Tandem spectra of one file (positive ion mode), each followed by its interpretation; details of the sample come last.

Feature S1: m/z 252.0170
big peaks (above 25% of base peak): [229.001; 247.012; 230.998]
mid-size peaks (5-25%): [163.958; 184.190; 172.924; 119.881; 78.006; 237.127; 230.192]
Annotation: Unknown. Elutes at 1044 s.

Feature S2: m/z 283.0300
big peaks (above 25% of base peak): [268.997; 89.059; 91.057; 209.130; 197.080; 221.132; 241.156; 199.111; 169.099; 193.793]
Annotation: No confident match or formula. Elutes at 1045 s.

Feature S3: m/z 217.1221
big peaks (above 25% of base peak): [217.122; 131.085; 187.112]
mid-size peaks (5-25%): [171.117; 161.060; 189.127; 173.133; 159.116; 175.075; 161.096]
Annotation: The ion is C14H17O2+. Elutes at 1049 s.
Assigned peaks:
  m/z 131.085 C10H11+ loss of C4H6O2
  m/z 159.116 C12H15+ loss of C2H2O2
  m/z 161.060 C10H9O2+ loss of C4H8
  m/z 161.096 C11H13O+ loss of C3H4O
  m/z 171.117 C13H15+ loss of CH2O2
  m/z 173.133 C13H17+ loss of CO2
  m/z 175.075 C11H11O2+ loss of C3H6
  m/z 187.112 C13H15O+ loss of CH2O
  m/z 189.127 C13H17O+ loss of CO
  m/z 217.122 precursor

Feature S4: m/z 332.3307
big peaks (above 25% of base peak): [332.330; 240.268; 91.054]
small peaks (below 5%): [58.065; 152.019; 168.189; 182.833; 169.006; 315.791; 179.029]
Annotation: Benzyl-dimethyl-tetradecylammonium, CCCCCCCCCCCCCC[N+](C)(C)Cc1ccccc1 or a close isomer (C23H42N, [M]+). Class: Benzene and substituted derivatives. Elutes at 1049 s.
Assigned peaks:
  m/z 58.065 C3H8N+
  m/z 91.054 C7H7+
  m/z 240.268 C16H34N+ loss of C7H8
  m/z 332.330 precursor
Possible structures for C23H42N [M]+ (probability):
  Benzyl-dimethyl-tetradecylammonium, CCCCCCCCCCCCCC[N+](C)(C)Cc1ccccc1 0.94
  other 0.06

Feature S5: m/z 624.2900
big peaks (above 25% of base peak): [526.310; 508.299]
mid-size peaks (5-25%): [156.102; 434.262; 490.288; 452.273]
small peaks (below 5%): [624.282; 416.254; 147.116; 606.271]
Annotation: No annotation. Elutes at 1086 s.

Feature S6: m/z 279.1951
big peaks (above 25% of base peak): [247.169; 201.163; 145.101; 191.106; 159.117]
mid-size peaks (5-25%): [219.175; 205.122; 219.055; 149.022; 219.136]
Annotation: The ion is C17H27O3+. Elutes at 1109 s.
Assigned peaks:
  m/z 145.101 C11H13+
  m/z 159.117 C12H15+
  m/z 191.106 C12H15O2+ loss of C5H12O
  m/z 201.163 C15H21+ loss of C2H6O3
  m/z 205.122 C13H17O2+ loss of C4H10O
  m/z 247.169 C16H23O2+ loss of CH4O

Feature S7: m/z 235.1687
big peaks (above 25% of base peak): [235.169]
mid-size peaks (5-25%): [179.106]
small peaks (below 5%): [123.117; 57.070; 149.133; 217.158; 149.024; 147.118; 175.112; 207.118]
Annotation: The ion is C15H23O2+. Elutes at 1118 s.
Assigned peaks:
  m/z 57.070 C4H9+
  m/z 123.117 C9H15+
  m/z 149.133 C11H17+ loss of C4H6O2
  m/z 175.112 C12H15O+ loss of C3H8O
  m/z 179.106 C11H15O2+ loss of C4H8
  m/z 217.158 C15H21O+ loss of H2O
  m/z 235.169 precursor

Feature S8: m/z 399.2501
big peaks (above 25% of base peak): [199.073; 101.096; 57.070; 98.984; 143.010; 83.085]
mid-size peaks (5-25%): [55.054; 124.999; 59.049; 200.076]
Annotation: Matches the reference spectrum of Tri(butoxyethyl)phosphate. Formula C18H39O7P, ion [M+H]+, structure CCCCOCCOP(=O)(OCCOCCCC)OCCOCCCC. Belongs to Organic phosphoric acids and derivatives. Elutes at 1131 s.
Assigned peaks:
  m/z 55.054 C4H7+
  m/z 57.070 C4H9+
  m/z 59.049 C3H7O+
  m/z 83.085 C6H11+
  m/z 98.984 H4O4P+
  m/z 101.096 C6H13O+
  m/z 124.999 C2H6O4P+
  m/z 143.010 C2H8O5P+
  m/z 199.073 C6H16O5P+

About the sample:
Source given for the study: environmental samples
MS platform: Q Exactive
Study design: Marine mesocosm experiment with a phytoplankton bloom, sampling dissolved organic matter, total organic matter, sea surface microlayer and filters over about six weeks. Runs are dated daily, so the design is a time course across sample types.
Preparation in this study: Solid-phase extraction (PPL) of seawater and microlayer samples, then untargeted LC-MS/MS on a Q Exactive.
This injection: material: sea surface microlayer; extract: solid-phase extraction (PPL); setting: seaspray mesocosm
Data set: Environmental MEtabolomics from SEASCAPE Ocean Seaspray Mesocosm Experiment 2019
